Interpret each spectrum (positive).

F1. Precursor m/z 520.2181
105.0343 7 C7H5O+
140.0824 2
149.0185 2
149.0610 100 C9H9O2+
150.0634 8
184.0701 2
193.0819 18
194.0963 5 C14H12N+
245.0263 2
249.0849 2
284.2717 2
293.0314 3
293.1039 52 C15H17O6+
294.1011 8
311.1185 3
337.0395 2
337.1257 10 C17H21O7+
338.1223 4 C16H20NO7+
341.1822 2
356.0928 2
503.1840 3
504.1995 3
Call: C26H34NO10+; most likely C26H30O10 as [M+NH4]+. No structure assigned. Likely class: Benzene and substituted derivatives. Elutes at 5.6 min.
Ranked candidates for C26H30O10 [M+NH4]+: O=C(CCC(=O)OCCOCCOC(=O)c1ccccc1)OCCOCCOC(=O)c1ccccc1 (in silico) (23%); not listed (77%)

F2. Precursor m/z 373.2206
89.0433 5
99.0787 5 C6H11O+
109.1061 8
113.0572 5
119.0895 10
133.0875 12 C6H13O3+
135.1201 6
137.1005 5
149.0414 12
149.0628 8
151.1490 5 C11H19+
167.0252 5
175.1392 6
177.1157 5
190.1179 5
193.1489 11
193.1596 14 C13H21O+
194.1617 7
211.1686 100 C13H23O2+
212.1671 13
232.1304 6
237.1757 5
Call: C19H33O7+; most likely C19H32O7 as [M+H]+. No structure assigned. Likely class: Fatty Acyls. Elutes at 3.1 min.
Ranked candidates for C19H32O7 [M+H]+: CC1=CC(=O)CC(C)(C)C1CCC(C)OC1OC(CO)C(O)C(O)C1O (19%); Megastigm-5-en-4-one 9-glucoside, CC1=C(CCC(C)OC2OC(CO)C(O)C(O)C2O)C(C)(C)CCC1=O (7%); not listed (74%)

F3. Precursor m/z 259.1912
83.0347 2
101.0596 22 C5H9O2+
111.0438 8 C6H7O2+
113.0584 3
129.0539 31 C6H9O3+
131.0540 4
147.0677 8
169.0515 3
184.1892 3
185.0637 4
185.1183 100 C10H17O3+
186.1241 15
203.1214 10
217.1609 4
259.1905 13 C14H27O4+ precursor
Call: C14H27O4+; most likely C14H26O4 as [M+H]+. No structure assigned. Likely class: Fatty Acyls. Elutes at 6.2 min.
Ranked candidates for C14H26O4 [M+H]+: dibutyladipate, CCCCOC(=O)CCCCC(=O)OCCCC (30%); Diisobutyl adipate, CC(C)COC(=O)CCCCC(=O)OCC(C)C (17%); bis(2-methylpropyl) 2,3-dimethylbutanedioate, CC(C)COC(=O)C(C)C(C)C(=O)OCC(C)C (3%); not listed (50%)

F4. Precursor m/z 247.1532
88.9889 2
89.0235 100 C3H5O3+
90.0262 2
99.0087 5 C4H3O3+
107.0138 2
107.0319 3
117.0194 6 C4H5O4+
124.9725 1
134.9975 2
135.0285 12 C4H7O5+
145.0866 44 C7H13O3+
146.0865 5
147.0813 1
155.0116 1
163.0944 2
173.0823 63 C8H13O4+
174.0680 4
174.0889 4
191.0436 2
191.0905 19 C8H15O5+
192.0939 2
247.1547 14 C12H23O5+ precursor
Call: C12H23O5+; most likely C12H22O5 as [M+H]+. No structure assigned. Elutes at 4.8 min.
Ranked candidates for C12H22O5 [M+H]+: dibutyl (s)-malate, CCCCOC(=O)CC(O)C(=O)OCCCC (43%); butyl 2-(2-butoxy-2-oxoethoxy)acetate, CCCCOC(=O)COCC(=O)OCCCC (4%); not listed (53%)

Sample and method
Organism or sample type: Homo sapiens
MS platform: maXis
Study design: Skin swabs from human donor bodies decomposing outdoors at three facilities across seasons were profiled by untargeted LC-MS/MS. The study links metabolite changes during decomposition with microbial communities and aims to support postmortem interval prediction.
Sample metadata: treatment: decomposition of donor body outdoors; clinical group: deceased; extract: 80% methanol; method: reverse phase C18, positive ESI, maXis II; material: skin swab
Data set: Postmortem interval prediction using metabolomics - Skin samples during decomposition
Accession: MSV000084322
